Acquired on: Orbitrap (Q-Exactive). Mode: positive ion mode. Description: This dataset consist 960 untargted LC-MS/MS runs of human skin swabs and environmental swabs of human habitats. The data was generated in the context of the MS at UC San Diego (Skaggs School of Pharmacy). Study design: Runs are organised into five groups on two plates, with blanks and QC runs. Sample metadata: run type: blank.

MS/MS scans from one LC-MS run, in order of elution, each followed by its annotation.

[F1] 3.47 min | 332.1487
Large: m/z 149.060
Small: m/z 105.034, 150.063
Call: Best structure, with high confidence: Diethylene glycol dibenzoate, O=C(OCCOCCOC(=O)c1ccccc1)c1ccccc1 (C18H18O5, [M+NH4]+). Likely class: Benzene and substituted derivatives.
Ranked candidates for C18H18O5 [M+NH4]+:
- Diethylene glycol dibenzoate, O=C(OCCOCCOC(=O)c1ccccc1)c1ccccc1 (0.97)
- other (0.03)
Annotated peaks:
- 149.060 C9H9O2+ (*CCOC(=O)c1ccccc1)
- 105.034 C7H5O+ benzoyl

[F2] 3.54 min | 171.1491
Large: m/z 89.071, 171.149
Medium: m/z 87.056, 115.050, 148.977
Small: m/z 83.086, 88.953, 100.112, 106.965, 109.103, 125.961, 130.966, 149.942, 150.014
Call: Ion C9H19N2O+, likely [M+H]+ of C9H18N2O; structure open.
Ranked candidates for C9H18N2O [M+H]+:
- 1-Cyclohexyl-3-ethylurea, CCNC(=O)NC1CCCCC1 (0.13)
- other (0.87)
Annotated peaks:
- 171.149 C9H19N2O+ (precursor)
- 100.112 C6H14N+
- 89.071 C3H9N2O+
- 87.056 C3H7N2O+
- 83.086 C6H11+

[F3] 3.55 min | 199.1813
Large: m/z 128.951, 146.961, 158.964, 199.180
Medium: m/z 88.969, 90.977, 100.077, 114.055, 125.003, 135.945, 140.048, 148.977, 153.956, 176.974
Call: Unassigned.

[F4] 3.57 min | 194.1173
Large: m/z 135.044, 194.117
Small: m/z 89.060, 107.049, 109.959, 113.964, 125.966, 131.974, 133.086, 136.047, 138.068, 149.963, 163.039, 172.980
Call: Composition C11H16NO2+; not identified further.
Annotated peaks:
- 194.117 C11H16NO2+ (precursor)
- 135.044 C8H7O2+
- 107.049 C7H7O+

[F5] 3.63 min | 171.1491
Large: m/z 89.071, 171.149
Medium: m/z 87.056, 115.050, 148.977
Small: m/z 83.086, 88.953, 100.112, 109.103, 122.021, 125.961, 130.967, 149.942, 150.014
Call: Ion C9H19N2O+, likely [M+H]+ of C9H18N2O; structure open.
Ranked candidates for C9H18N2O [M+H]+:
- 1-Cyclohexyl-3-ethylurea, CCNC(=O)NC1CCCCC1 (0.13)
- other (0.87)
Annotated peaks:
- 171.149 C9H19N2O+ (precursor)
- 100.112 C6H14N+
- 89.071 C3H9N2O+
- 87.056 C3H7N2O+
- 83.086 C6H11+

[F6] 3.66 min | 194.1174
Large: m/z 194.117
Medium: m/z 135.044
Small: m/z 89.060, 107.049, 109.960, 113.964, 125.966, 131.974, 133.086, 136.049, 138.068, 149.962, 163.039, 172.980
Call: Composition C11H16NO2+; not identified further.
Annotated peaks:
- 194.117 C11H16NO2+ (precursor)
- 135.044 C8H7O2+
- 107.049 C7H7O+

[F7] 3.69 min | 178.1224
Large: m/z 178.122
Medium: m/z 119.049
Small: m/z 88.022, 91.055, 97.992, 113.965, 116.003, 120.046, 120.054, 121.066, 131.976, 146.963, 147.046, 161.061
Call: Composition C11H16NO+; not identified further.
Annotated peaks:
- 178.122 C11H16NO+ (precursor)
- 119.049 C8H7O+
- 91.055 C7H7+

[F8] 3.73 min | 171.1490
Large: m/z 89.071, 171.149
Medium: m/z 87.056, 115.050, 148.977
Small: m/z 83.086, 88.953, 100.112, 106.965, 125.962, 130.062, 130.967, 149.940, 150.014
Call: Ion C9H19N2O+, likely [M+H]+ of C9H18N2O; structure open.
Ranked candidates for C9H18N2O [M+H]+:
- 1-Cyclohexyl-3-ethylurea, CCNC(=O)NC1CCCCC1 (0.13)
- other (0.87)
Annotated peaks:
- 171.149 C9H19N2O+ (precursor)
- 100.112 C6H14N+
- 89.071 C3H9N2O+
- 87.056 C3H7N2O+
- 83.086 C6H11+

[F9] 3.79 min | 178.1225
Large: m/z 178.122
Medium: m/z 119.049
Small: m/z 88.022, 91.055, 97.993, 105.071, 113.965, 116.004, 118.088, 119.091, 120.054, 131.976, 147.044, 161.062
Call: Composition C11H16NO+; not identified further.
Annotated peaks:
- 178.122 C11H16NO+ (precursor)
- 119.049 C8H7O+
- 91.055 C7H7+

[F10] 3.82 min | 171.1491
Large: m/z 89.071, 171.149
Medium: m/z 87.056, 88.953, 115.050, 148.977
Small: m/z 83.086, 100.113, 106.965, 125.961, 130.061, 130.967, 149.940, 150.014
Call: Ion C9H19N2O+, likely [M+H]+ of C9H18N2O; structure open.
Ranked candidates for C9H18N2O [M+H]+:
- 1-Cyclohexyl-3-ethylurea, CCNC(=O)NC1CCCCC1 (0.13)
- other (0.87)
Annotated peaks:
- 171.149 C9H19N2O+ (precursor)
- 100.113 C6H14N+
- 89.071 C3H9N2O+
- 87.056 C3H7N2O+
- 83.086 C6H11+

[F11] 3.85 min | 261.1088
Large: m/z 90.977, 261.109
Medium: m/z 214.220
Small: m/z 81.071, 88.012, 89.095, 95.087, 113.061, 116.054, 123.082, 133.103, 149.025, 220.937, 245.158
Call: Unknown.

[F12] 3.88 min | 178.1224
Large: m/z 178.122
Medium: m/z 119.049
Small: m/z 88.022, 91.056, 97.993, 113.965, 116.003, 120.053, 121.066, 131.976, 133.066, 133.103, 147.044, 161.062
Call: Composition C11H16NO+; not identified further.
Annotated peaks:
- 178.122 C11H16NO+ (precursor)
- 119.049 C8H7O+

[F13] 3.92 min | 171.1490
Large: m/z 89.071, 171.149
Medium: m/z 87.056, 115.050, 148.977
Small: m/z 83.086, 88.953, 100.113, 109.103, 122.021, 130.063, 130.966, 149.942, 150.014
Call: Ion C9H19N2O+, likely [M+H]+ of C9H18N2O; structure open.
Ranked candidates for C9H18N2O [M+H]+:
- 1-Cyclohexyl-3-ethylurea, CCNC(=O)NC1CCCCC1 (0.13)
- other (0.87)
Annotated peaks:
- 171.149 C9H19N2O+ (precursor)
- 89.071 C3H9N2O+
- 87.056 C3H7N2O+
- 83.086 C6H11+

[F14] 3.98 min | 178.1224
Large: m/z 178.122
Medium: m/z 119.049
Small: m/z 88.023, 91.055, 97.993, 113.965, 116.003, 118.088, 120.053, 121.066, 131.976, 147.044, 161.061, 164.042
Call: Composition C11H16NO+; not identified further.
Annotated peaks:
- 178.122 C11H16NO+ (precursor)
- 119.049 C8H7O+
- 91.055 C7H7+

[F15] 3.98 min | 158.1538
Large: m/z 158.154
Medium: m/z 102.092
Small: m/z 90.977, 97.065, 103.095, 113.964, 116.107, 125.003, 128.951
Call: Ion C9H20NO+, likely [M+H]+ of C9H19NO; structure open.
Annotated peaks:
- 158.154 C9H20NO+ (precursor)
- 102.092 C5H12NO+

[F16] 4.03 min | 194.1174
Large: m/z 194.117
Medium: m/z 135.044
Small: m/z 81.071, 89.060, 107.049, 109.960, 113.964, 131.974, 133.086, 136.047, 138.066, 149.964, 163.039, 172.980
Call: Composition C11H16NO2+; not identified further.
Annotated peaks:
- 194.117 C11H16NO2+ (precursor)
- 135.044 C8H7O2+
- 107.049 C7H7O+

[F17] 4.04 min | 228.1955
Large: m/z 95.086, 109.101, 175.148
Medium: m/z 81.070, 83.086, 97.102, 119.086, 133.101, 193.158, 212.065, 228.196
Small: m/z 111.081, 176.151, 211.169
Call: Composition C13H26NO2+; not identified further. Likely class: Fatty Acyls.
Annotated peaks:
- 228.196 C13H26NO2+ (precursor)
- 211.169 C13H23O2+
- 193.158 C13H21O+
- 175.148 C13H19+
- 133.101 C10H13+
- 119.086 C9H11+
- 111.081 C7H11O+
- 109.101 C8H13+
- 97.102 C7H13+
- 95.086 C7H11+
- 83.086 C6H11+
- 81.070 C6H9+

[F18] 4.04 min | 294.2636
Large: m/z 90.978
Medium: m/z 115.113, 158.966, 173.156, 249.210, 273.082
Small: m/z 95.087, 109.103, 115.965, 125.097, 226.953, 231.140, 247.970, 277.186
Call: Unassigned.

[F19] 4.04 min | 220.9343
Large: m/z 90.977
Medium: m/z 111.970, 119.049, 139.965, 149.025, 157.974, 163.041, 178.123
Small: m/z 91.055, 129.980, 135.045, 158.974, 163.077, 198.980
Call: No confident match or formula.

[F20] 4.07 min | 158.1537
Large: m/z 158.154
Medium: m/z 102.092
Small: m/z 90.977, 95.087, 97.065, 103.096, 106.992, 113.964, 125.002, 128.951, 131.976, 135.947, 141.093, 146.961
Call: Ion C9H20NO+, likely [M+H]+ of C9H19NO; structure open.
Annotated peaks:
- 158.154 C9H20NO+ (precursor)
- 102.092 C5H12NO+

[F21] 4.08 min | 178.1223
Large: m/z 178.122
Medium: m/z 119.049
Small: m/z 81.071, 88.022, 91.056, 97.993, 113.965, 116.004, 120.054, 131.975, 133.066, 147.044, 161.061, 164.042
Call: Composition C11H16NO+; not identified further.
Annotated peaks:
- 178.122 C11H16NO+ (precursor)
- 119.049 C8H7O+

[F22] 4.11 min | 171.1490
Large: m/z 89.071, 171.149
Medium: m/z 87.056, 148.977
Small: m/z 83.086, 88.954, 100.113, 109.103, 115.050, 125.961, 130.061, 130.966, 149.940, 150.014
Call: Ion C9H19N2O+, likely [M+H]+ of C9H18N2O; structure open.
Ranked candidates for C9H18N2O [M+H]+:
- 1-Cyclohexyl-3-ethylurea, CCNC(=O)NC1CCCCC1 (0.13)
- other (0.87)
Annotated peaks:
- 171.149 C9H19N2O+ (precursor)
- 100.113 C6H14N+
- 89.071 C3H9N2O+
- 87.056 C3H7N2O+
- 83.086 C6H11+

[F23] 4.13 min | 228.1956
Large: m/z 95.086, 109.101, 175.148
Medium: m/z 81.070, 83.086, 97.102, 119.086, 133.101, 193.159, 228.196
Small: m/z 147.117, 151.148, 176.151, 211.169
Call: Composition C13H26NO2+; not identified further. Likely class: Fatty Acyls.
Annotated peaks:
- 228.196 C13H26NO2+ (precursor)
- 211.169 C13H23O2+
- 193.159 C13H21O+
- 175.148 C13H19+
- 151.148 C11H19+
- 147.117 C11H15+
- 133.101 C10H13+
- 119.086 C9H11+
- 109.101 C8H13+
- 97.102 C7H13+
- 95.086 C7H11+
- 83.086 C6H11+
- 81.070 C6H9+

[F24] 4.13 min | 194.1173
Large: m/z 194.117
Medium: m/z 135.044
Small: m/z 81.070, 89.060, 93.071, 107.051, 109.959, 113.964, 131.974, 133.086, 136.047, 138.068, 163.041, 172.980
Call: Composition C11H16NO2+; not identified further.
Annotated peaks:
- 194.117 C11H16NO2+ (precursor)
- 135.044 C8H7O2+
- 81.070 C6H9+

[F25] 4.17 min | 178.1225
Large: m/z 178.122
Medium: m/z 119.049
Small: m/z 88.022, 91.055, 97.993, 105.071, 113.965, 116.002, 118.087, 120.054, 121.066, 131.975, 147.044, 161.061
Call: Composition C11H16NO+; not identified further.
Annotated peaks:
- 178.122 C11H16NO+ (precursor)
- 119.049 C8H7O+
- 91.055 C7H7+

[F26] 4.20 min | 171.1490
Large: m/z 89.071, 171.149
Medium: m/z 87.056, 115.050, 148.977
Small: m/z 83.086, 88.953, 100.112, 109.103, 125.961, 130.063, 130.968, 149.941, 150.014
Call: Ion C9H19N2O+, likely [M+H]+ of C9H18N2O; structure open.
Ranked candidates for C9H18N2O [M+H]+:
- 1-Cyclohexyl-3-ethylurea, CCNC(=O)NC1CCCCC1 (0.13)
- other (0.87)
Annotated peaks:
- 171.149 C9H19N2O+ (precursor)
- 100.112 C6H14N+
- 89.071 C3H9N2O+
- 87.056 C3H7N2O+
- 83.086 C6H11+

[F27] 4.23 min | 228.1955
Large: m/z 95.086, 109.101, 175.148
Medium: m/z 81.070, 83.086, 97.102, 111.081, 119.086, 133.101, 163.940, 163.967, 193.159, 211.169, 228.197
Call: Composition C13H26NO2+; not identified further. Likely class: Fatty Acyls.
Annotated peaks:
- 228.197 C13H26NO2+ (precursor)
- 211.169 C13H23O2+
- 193.159 C13H21O+
- 175.148 C13H19+
- 133.101 C10H13+
- 119.086 C9H11+
- 111.081 C7H11O+
- 109.101 C8H13+
- 97.102 C7H13+
- 95.086 C7H11+
- 83.086 C6H11+
- 81.070 C6H9+

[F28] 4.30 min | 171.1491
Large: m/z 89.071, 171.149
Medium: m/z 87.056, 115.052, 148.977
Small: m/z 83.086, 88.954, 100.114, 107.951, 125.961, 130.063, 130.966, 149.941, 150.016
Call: Ion C9H19N2O+, likely [M+H]+ of C9H18N2O; structure open.
Ranked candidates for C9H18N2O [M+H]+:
- 1-Cyclohexyl-3-ethylurea, CCNC(=O)NC1CCCCC1 (0.13)
- other (0.87)
Annotated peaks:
- 171.149 C9H19N2O+ (precursor)
- 89.071 C3H9N2O+
- 87.056 C3H7N2O+
- 83.086 C6H11+

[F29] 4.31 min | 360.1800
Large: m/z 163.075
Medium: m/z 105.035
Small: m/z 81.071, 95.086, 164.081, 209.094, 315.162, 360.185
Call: Composition C20H26NO5+; not identified further. This ion alone may not settle the call.
Annotated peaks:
- 360.185 C20H26NO5+ (precursor)
- 163.075 C10H11O2+
- 95.086 C7H11+

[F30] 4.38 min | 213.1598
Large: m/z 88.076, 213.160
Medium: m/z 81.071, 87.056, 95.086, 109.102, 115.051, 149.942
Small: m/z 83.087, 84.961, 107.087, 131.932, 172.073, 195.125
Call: Ion C11H21N2O2+, likely [M+H]+ of C11H20N2O2; structure open.
Annotated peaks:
- 213.160 C11H21N2O2+ (precursor)
- 195.125 C11H17NO2+•
- 115.051 C4H7N2O2+
- 109.102 C8H13+
- 95.086 C7H11+
- 88.076 C4H10NO+
- 87.056 C3H7N2O+

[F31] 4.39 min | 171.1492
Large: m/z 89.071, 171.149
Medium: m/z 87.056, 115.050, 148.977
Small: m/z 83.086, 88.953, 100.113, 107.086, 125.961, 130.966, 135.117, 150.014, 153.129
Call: Ion C9H19N2O+, likely [M+H]+ of C9H18N2O; structure open.
Ranked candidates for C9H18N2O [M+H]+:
- 1-Cyclohexyl-3-ethylurea, CCNC(=O)NC1CCCCC1 (0.13)
- other (0.87)
Annotated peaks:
- 171.149 C9H19N2O+ (precursor)
- 107.086 C8H11+
- 100.113 C6H14N+
- 89.071 C3H9N2O+
- 87.056 C3H7N2O+
- 83.086 C6H11+

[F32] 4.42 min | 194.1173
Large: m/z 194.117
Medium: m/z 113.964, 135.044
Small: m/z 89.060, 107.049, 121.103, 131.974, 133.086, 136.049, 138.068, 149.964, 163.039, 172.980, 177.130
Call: Composition C11H16NO2+; not identified further.
Annotated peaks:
- 194.117 C11H16NO2+ (precursor)
- 135.044 C8H7O2+
- 107.049 C7H7O+

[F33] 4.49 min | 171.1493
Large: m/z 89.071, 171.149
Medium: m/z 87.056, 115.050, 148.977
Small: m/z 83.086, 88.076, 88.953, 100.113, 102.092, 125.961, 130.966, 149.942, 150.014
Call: Ion C9H19N2O+, likely [M+H]+ of C9H18N2O; structure open.
Ranked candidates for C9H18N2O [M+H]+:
- 1-Cyclohexyl-3-ethylurea, CCNC(=O)NC1CCCCC1 (0.13)
- other (0.87)
Annotated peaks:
- 171.149 C9H19N2O+ (precursor)
- 102.092 C5H12NO+
- 100.113 C6H14N+
- 89.071 C3H9N2O+
- 88.076 C4H10NO+
- 87.056 C3H7N2O+
- 83.086 C6H11+
